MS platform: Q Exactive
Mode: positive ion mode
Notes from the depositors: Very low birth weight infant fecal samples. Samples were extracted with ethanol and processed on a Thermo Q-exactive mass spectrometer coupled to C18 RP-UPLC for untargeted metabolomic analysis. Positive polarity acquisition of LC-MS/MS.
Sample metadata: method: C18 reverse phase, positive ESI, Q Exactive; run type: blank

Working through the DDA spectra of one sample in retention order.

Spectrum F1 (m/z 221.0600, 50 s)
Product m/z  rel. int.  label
58.066  31
90.977  131
108.068  32
119.049  33
178.123  43
185.082  103  C10H9N4+ (HCl lost)
186.090  356  C10H10N4+•
187.094  39
221.059  1000  precursor
-> C10H10ClN4+; most likely C10H9ClN4 as [M+H]+. No structure assigned.
Structure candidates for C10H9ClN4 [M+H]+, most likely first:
- 4-N-(5-chloropyrimidin-2-yl)benzene-1,4-diamine, Nc1ccc(Nc2ncc(Cl)cn2)cc1 (27%)
- Nc1ccc(Nc2nccc(Cl)n2)cc1 (in silico) (12%)
- 4-N-(6-chloropyridazin-3-yl)benzene-1,4-diamine, Nc1ccc(Nc2ccc(Cl)nn2)cc1 (3%)
- something else (58%)

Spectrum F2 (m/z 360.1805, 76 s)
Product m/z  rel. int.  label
102.091  582
105.034  344  C7H5O+
120.024  57
123.117  70  C9H15+
135.080  61  C9H11O+
149.011  58
149.060  249  C9H9O2+
157.146  57
163.075  1000  C10H11O2+
-> Best ion formula, uncertain: C20H26NO5+.

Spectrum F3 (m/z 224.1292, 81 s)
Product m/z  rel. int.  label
58.066  121  C3H8N+
60.081  87  C3H10N+
73.029  301  C3H5O2+
79.055  101  C6H7+
89.060  126
93.070  361  C7H9+
113.963  177
121.065  187  C8H9O+
137.964  89
141.959  203
155.974  303
156.982  133
159.969  151
165.055  497  C9H9O3+ (C3H9N lost)
174.993  48
177.956  201
200.972  363
224.128  1000  precursor
-> Ion formula C12H18NO3+; adduct and structure open.

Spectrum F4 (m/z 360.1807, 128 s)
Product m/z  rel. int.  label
74.097  971
76.076  53
105.034  296  C7H5O+
163.075  1000  C10H11O2+
270.860  60
318.884  74
-> Ion formula C20H26NO5+; adduct and structure open. Likely class: Benzene and substituted derivatives.

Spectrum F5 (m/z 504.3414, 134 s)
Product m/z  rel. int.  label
59.050  61  C3H7O+
87.044  366  C4H7O2+
89.060  1000  C4H9O2+
102.091  67
131.070  80  C6H11O3+
133.086  630  C6H13O3+
147.102  42  C7H15O3+
177.112  95  C8H17O4+
-> C22H50NO11+; most likely C22H46O11 as [M+NH4]+. No structure assigned.
Structure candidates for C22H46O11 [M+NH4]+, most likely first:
- CCOCCOCCOCCOCCOCCOCCOCCOCCOCCOCCO (50%)
- CCC(O)COCCOCCOCCOCCOCCOCCOCCOCCOCCO (4%)
- something else (46%)

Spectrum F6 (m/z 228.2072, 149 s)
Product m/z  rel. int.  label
72.081  1000  C4H10N+
156.139  577  C9H18NO+ (C3H8N2 lost)
157.142  53
183.149  593  C10H19N2O+ (C2H7N lost)
184.153  57
-> Ion formula C12H26N3O+; adduct and structure open.

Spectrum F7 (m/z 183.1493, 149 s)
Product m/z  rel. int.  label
57.070  108  C4H9+
72.081  1000  C4H10N+
73.084  47
100.076  131  C5H10NO+ (C5H9N lost)
156.139  107  C9H18NO+ (HCN lost)
-> Ion formula C10H19N2O+; adduct and structure open.

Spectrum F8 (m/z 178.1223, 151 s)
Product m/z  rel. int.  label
58.066  192  C3H8N+
59.050  18  C3H7O+
73.029  90
91.054  101  C7H7+ (C4H9NO lost)
105.034  51  C7H5O+ (C4H11N lost)
119.049  430  C8H7O+ (C3H9N lost)
120.052  41
128.951  27
155.975  29
178.123  1000  precursor
-> Ion formula C11H16NO+; adduct and structure open.
Structure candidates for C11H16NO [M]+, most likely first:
- (3-formylphenyl)methyl-trimethylazanium, C[N+](C)(C)Cc1cccc(C=O)c1 (34%)
- (2-formylphenyl)methyl-trimethylazanium, C[N+](C)(C)Cc1ccccc1C=O (27%)
- trimethyl(phenacyl)azanium, C[N+](C)(C)CC(=O)c1ccccc1 (16%)
- (4-formylphenyl)methyl-trimethylazanium, C[N+](C)(C)Cc1ccc(C=O)cc1 (4%)
- something else (19%)

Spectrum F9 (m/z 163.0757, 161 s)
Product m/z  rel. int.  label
80.945  52
84.960  140
100.024  180
105.034  1000  C7H5O+ (C3H6O lost)
106.037  84
116.966  119
139.982  381
140.030  56
163.076  331  precursor
-> Ion formula C10H11O2+; adduct and structure open. May be an in-source fragment.

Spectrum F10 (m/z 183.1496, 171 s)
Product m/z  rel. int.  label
57.070  137  C4H9+
72.081  1000  C4H10N+
72.937  83
73.084  55
100.076  205  C5H10NO+ (C5H9N lost)
113.964  697
131.974  293
141.959  164
156.139  101  C9H18NO+ (HCN lost)
159.969  177
-> C10H19N2O+; most likely C10H18N2O as [M+H]+. No structure assigned.

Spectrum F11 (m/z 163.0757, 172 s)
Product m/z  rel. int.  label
84.960  111
100.025  169
105.034  1000  C7H5O+ (C3H6O lost)
106.037  82
116.966  111
117.070  96  C9H9+ (CH2O2 lost)
118.035  46
139.982  284
140.030  42
145.065  198  C10H9O+ (H2O lost)
163.076  357  precursor
-> Ion formula C10H11O2+; adduct and structure open. May be an in-source fragment.

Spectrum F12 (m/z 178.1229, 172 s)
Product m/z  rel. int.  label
58.066  180  C3H8N+
59.073  20
73.029  89
91.054  93  C7H7+ (C4H9NO lost)
105.034  47  C7H5O+ (C4H11N lost)
119.049  429  C8H7O+ (C3H9N lost)
120.052  37
155.975  30
178.123  1000  precursor
-> Ion formula C11H16NO+; adduct and structure open.
Structure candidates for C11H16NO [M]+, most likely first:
- (3-formylphenyl)methyl-trimethylazanium, C[N+](C)(C)Cc1cccc(C=O)c1 (34%)
- (2-formylphenyl)methyl-trimethylazanium, C[N+](C)(C)Cc1ccccc1C=O (27%)
- trimethyl(phenacyl)azanium, C[N+](C)(C)CC(=O)c1ccccc1 (16%)
- (4-formylphenyl)methyl-trimethylazanium, C[N+](C)(C)Cc1ccc(C=O)cc1 (4%)
- something else (19%)

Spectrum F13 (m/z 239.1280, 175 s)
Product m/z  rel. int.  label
59.050  328  C3H7O+
73.029  125  C3H5O2+
89.060  596  C4H9O2+
105.034  1000  C7H5O+
106.037  93
121.101  66  C9H13+
123.080  134  C8H11O+
133.086  231  C6H13O3+
163.076  869  C10H11O2+ (C3H8O2 lost)
164.078  109
165.055  68  C9H9O3+ (C4H10O lost)
195.123  107
-> C13H19O4+; most likely C13H18O4 as [M+H]+. No structure assigned.
Structure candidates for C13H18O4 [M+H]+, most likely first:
- 2-[2-(2-methoxyethoxy)ethoxy]-1-phenylethanone, COCCOCCOCC(=O)c1ccccc1 (14%)
- 1-(2-hydroxypropoxy)propan-2-yl benzoate, CC(O)COCC(C)OC(=O)c1ccccc1 (9%)
- something else (77%)

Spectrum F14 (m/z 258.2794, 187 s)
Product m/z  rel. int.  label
57.070  61  C4H9+
69.070  189  C5H9+
83.086  169  C6H11+
97.101  131  C7H13+
240.269  1000  C16H34N+ (H2O lost)
241.272  200
258.279  523  precursor
-> C16H36NO+; most likely C16H35NO as [M+H]+. No structure assigned.
Structure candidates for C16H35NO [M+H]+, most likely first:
- 1-aminohexadecan-2-ol, CCCCCCCCCCCCCCC(O)CN (22%)
- CCCCCCCCCCCCC(O)CCCN (in silico) (3%)
- something else (75%)

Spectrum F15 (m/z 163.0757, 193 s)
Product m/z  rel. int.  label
84.960  60
100.024  167
105.034  1000  C7H5O+ (C3H6O lost)
106.037  85
116.966  46
118.035  43
139.982  127
163.076  307  precursor
-> Ion formula C10H11O2+; adduct and structure open. May be an in-source fragment.

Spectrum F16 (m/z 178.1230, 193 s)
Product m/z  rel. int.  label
58.066  179  C3H8N+
73.029  73
88.022  17
91.054  102  C7H7+ (C4H9NO lost)
105.034  42  C7H5O+ (C4H11N lost)
119.049  421  C8H7O+ (C3H9N lost)
120.053  41
155.975  19
178.123  1000  precursor
-> Ion formula C11H16NO+; adduct and structure open.
Structure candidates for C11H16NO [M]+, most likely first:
- (3-formylphenyl)methyl-trimethylazanium, C[N+](C)(C)Cc1cccc(C=O)c1 (34%)
- (2-formylphenyl)methyl-trimethylazanium, C[N+](C)(C)Cc1ccccc1C=O (27%)
- trimethyl(phenacyl)azanium, C[N+](C)(C)CC(=O)c1ccccc1 (16%)
- (4-formylphenyl)methyl-trimethylazanium, C[N+](C)(C)Cc1ccc(C=O)cc1 (4%)
- something else (19%)

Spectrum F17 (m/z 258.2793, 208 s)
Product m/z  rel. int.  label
55.055  40  C4H7+
57.070  77  C4H9+
69.070  231  C5H9+
71.086  60  C5H11+
83.086  158  C6H11+
97.101  173  C7H13+
240.269  1000  C16H34N+ (H2O lost)
241.273  76
258.279  385  precursor
-> C16H36NO+; most likely C16H35NO as [M+H]+. No structure assigned.
Structure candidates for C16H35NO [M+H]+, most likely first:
- 1-aminohexadecan-2-ol, CCCCCCCCCCCCCCC(O)CN (22%)
- CCCCCCCCCCCCC(O)CCCN (in silico) (3%)
- something else (75%)

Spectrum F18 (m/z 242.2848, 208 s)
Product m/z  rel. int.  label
57.070  288  C4H9+
71.086  219  C5H11+
80.948  27
85.101  153  C6H13+
93.070  27
95.086  42
113.060  28
130.008  37
148.018  51
197.010  42
226.082  145
242.284  1000  precursor
-> Ion formula C16H36N+; adduct and structure open.

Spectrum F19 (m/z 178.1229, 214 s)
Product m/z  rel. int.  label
58.066  199  C3H8N+
73.029  73
91.054  91  C7H7+ (C4H9NO lost)
105.034  36  C7H5O+ (C4H11N lost)
119.049  425  C8H7O+ (C3H9N lost)
120.053  40
155.975  19
178.123  1000  precursor
-> Ion formula C11H16NO+; adduct and structure open.
Structure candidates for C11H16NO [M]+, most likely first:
- (3-formylphenyl)methyl-trimethylazanium, C[N+](C)(C)Cc1cccc(C=O)c1 (34%)
- (2-formylphenyl)methyl-trimethylazanium, C[N+](C)(C)Cc1ccccc1C=O (27%)
- trimethyl(phenacyl)azanium, C[N+](C)(C)CC(=O)c1ccccc1 (16%)
- (4-formylphenyl)methyl-trimethylazanium, C[N+](C)(C)Cc1ccc(C=O)cc1 (4%)
- something else (19%)

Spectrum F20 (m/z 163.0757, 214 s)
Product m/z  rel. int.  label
84.960  41
100.025  166
105.034  1000  C7H5O+ (C3H6O lost)
106.037  86
118.035  55
139.982  75
163.076  276  precursor
-> Ion formula C10H11O2+; adduct and structure open.
Structure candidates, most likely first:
- 3-hydroxypropyl benzoate, O=C(OCCCO)c1ccccc1 as [M+H-H2O]+ (4%)
- Benzoylacetone, CC(=O)CC(=O)c1ccccc1 as [M+H]+ (4%)
- Allyl benzoate, C=CCOC(=O)c1ccccc1 as [M+H]+ (4%)
- something else (88%)

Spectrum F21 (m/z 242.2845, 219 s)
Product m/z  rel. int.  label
57.070  293  C4H9+
71.086  223  C5H11+
81.070  17
85.101  157  C6H13+
95.085  16
97.065  20
99.044  15
148.018  15
165.093  14
228.886  14
242.284  1000  precursor
-> Ion formula C16H36N+; adduct and structure open.

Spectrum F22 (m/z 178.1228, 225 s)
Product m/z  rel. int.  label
58.066  188  C3H8N+
59.073  19
73.029  70
91.054  105  C7H7+ (C4H9NO lost)
105.034  37  C7H5O+ (C4H11N lost)
119.049  404  C8H7O+ (C3H9N lost)
120.052  32
149.060  17
178.123  1000  precursor
-> Ion formula C11H16NO+; adduct and structure open.
Structure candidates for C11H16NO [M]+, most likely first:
- (3-formylphenyl)methyl-trimethylazanium, C[N+](C)(C)Cc1cccc(C=O)c1 (34%)
- (2-formylphenyl)methyl-trimethylazanium, C[N+](C)(C)Cc1ccccc1C=O (27%)
- trimethyl(phenacyl)azanium, C[N+](C)(C)CC(=O)c1ccccc1 (16%)
- (4-formylphenyl)methyl-trimethylazanium, C[N+](C)(C)Cc1ccc(C=O)cc1 (4%)
- something else (19%)

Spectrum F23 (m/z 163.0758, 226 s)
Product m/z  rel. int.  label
100.025  130
105.034  1000  C7H5O+ (C3H6O lost)
106.037  73
139.982  51
163.076  293  precursor
-> Ion formula C10H11O2+; adduct and structure open.
Structure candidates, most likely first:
- 3-hydroxypropyl benzoate, O=C(OCCCO)c1ccccc1 as [M+H-H2O]+ (4%)
- Benzoylacetone, CC(=O)CC(=O)c1ccccc1 as [M+H]+ (4%)
- Allyl benzoate, C=CCOC(=O)c1ccccc1 as [M+H]+ (4%)
- something else (88%)

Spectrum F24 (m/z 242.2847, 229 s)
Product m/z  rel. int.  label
57.070  345  C4H9+
71.086  251  C5H11+
80.948  15
85.101  137  C6H13+
242.284  1000  precursor
-> Ion formula C16H36N+; adduct and structure open.

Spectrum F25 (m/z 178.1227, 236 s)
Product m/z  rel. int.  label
58.066  169  C3H8N+
73.029  70
91.054  101  C7H7+ (C4H9NO lost)
105.033  43  C7H5O+ (C4H11N lost)
119.049  460  C8H7O+ (C3H9N lost)
120.053  31
149.024  25
178.123  1000  precursor
-> Ion formula C11H16NO+; adduct and structure open.
Structure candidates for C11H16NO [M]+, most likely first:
- (3-formylphenyl)methyl-trimethylazanium, C[N+](C)(C)Cc1cccc(C=O)c1 (34%)
- (2-formylphenyl)methyl-trimethylazanium, C[N+](C)(C)Cc1ccccc1C=O (27%)
- trimethyl(phenacyl)azanium, C[N+](C)(C)CC(=O)c1ccccc1 (16%)
- (4-formylphenyl)methyl-trimethylazanium, C[N+](C)(C)Cc1ccc(C=O)cc1 (4%)
- something else (19%)

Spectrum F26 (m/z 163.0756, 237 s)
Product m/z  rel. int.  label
100.024  128
105.034  1000  C7H5O+ (C3H6O lost)
106.037  76
118.035  43
139.982  52
163.076  366  precursor
-> Ion formula C10H11O2+; adduct and structure open.

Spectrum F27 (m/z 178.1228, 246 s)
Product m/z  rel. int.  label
58.066  192  C3H8N+
73.029  65
88.022  18
91.054  96  C7H7+ (C4H9NO lost)
105.034  41  C7H5O+ (C4H11N lost)
119.049  388  C8H7O+ (C3H9N lost)
120.052  31
149.023  22
155.975  18
178.123  1000  precursor
-> Ion formula C11H16NO+; adduct and structure open.
Structure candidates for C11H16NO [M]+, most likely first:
- (3-formylphenyl)methyl-trimethylazanium, C[N+](C)(C)Cc1cccc(C=O)c1 (34%)
- (2-formylphenyl)methyl-trimethylazanium, C[N+](C)(C)Cc1ccccc1C=O (27%)
- trimethyl(phenacyl)azanium, C[N+](C)(C)CC(=O)c1ccccc1 (16%)
- (4-formylphenyl)methyl-trimethylazanium, C[N+](C)(C)Cc1ccc(C=O)cc1 (4%)
- something else (19%)

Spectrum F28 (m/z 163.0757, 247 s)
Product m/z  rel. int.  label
100.024  118
105.034  1000  C7H5O+ (C3H6O lost)
106.037  63
163.076  294  precursor
-> Ion formula C10H11O2+; adduct and structure open. May be an in-source fragment.

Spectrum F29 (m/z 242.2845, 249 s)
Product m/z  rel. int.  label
57.070  306  C4H9+
58.074  13
71.086  236  C5H11+
80.948  16
85.101  146  C6H13+
242.284  1000  precursor
-> Ion formula C16H36N+; adduct and structure open. Likely class: Organonitrogen compounds.
